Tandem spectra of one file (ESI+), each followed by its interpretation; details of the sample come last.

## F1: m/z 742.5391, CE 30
67.0548 48 C5H7+
69.0703 37 C5H9+
81.0703 93 C6H9+
83.0858 41 C6H11+
95.0858 100 C7H11+
107.0856 39 C8H11+
109.1013 69 C8H13+
114.8952 39
123.1171 42 C9H15+
141.8737 32
151.1089 36
184.0734 88 C5H15NO4P+
601.5164 81
701.0995 57
Result: Formula only (level 4): ion C41H77NO8P+; adduct uncertain. RT 706 s.

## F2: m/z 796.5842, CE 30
86.0968 6 C5H12N+
184.0731 100 C5H15NO4P+
Result: Ion formula C45H83NO8P+; adduct and structure open. Class: Glycerophospholipids. (p = 1.00). RT 723 s.

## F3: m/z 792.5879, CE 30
86.0968 7 C5H12N+
184.0730 100 C5H15NO4P+
Result: Level 3: PC O-38:6 | C46H82NO7P | [M+H]+. RT 719 s.

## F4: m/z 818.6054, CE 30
86.0969 6 C5H12N+
184.0730 100 C5H15NO4P+
Result: [M+H]+ of PC O-40:7, C48H84NO7P (rule-based lipid annotation). RT 724 s.

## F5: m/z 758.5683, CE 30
86.0968 5 C5H12N+
184.0730 100 C5H15NO4P+
Result: Lipid PC 34:2 (C42H80NO8P, [M+H]+); chains and positions are not fixed. (p = 0.99). RT 691 s.

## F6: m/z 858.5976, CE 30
86.0967 6 C5H12N+
184.0730 100 C5H15NO4P+
Result: Lipid: PC 42:8 (C50H84NO8P, [M+H]+). RT 674 s.

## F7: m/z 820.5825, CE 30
86.0968 8 C5H12N+
184.0730 100 C5H15NO4P+
210.1929 7
Result: Ion formula C47H83NO8P+; adduct and structure open. (p = 0.99). RT 712 s.

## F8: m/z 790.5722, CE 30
86.0968 7 C5H12N+
89.0601 10
133.0857 6
184.0730 100 C5H15NO4P+
Result: [M+H]+ of PC O-38:7, C46H80NO7P (rule-based lipid annotation). RT 700 s.

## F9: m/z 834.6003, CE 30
86.0968 7 C5H12N+
89.0600 5
184.0730 100 C5H15NO4P+
Result: Lipid: PC 40:6 (C48H84NO8P, [M+H]+). RT 700 s.

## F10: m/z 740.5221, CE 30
57.0705 8 C4H9+
59.0610 6
67.0549 6 C5H7+
71.0861 7 C5H11+
81.0703 7 C6H9+
85.1016 5 C6H13+
86.0969 6 C5H12N+
95.0859 7 C7H11+
109.1012 6 C8H13+
184.0731 100 C5H15NO4P+
185.0766 20
211.1835 21
211.1958 5
313.2733 20 C19H37O3+
Result: Ion formula C41H75NO8P+; adduct and structure open. (p = 1.00). RT 680 s.

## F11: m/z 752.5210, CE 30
85.0021 29
104.1072 45 C5H14NO+
177.8670 29
184.0731 100 C5H15NO4P+
235.8282 28
358.2074 31
629.6184 40
699.1650 53
Result: Fragments are those of a phosphatidylcholine. Mass fits PC 34:5, C42H74NO8P, as [M+H]+. RT 694 s.

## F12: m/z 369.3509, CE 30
81.0703 48 C6H9+
83.0860 25 C6H11+
95.0858 60 C7H11+
97.1015 24 C7H13+
109.1013 56 C8H13+
121.1012 23 C9H13+
123.1167 29 C9H15+
135.1166 67 C10H15+
147.1166 78 C11H15+
149.1323 41 C11H17+
161.1322 100 C12H17+
175.1477 30 C13H19+
201.1632 20 C15H21+
369.3509 99 precursor
Result: Ion formula C27H45+; adduct and structure open. Class: Steroids and steroid derivatives. (p = 1.00). RT 666 s.

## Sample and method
Instrument: Thermo Q Exactive HF-X Orbitrap
Preparation in this study: Plasma fractionated by FPLC (Superose 6); lipids extracted with MTBE/methanol/water with SPLASH internal standard; reversed-phase C30 LC-MS, Q Exactive HF-X, polarity switching, 200-1400 m/z.
Method: reversed phase C30, polarity switching
Run type: pooled QC
This injection: sec fraction: QC Pool; chromatography: Reversed phase; Thermo Accucore C30 (150 x 2.1 mm, 2.6 µm); sample source: Plasma VLDL Fraction
Project: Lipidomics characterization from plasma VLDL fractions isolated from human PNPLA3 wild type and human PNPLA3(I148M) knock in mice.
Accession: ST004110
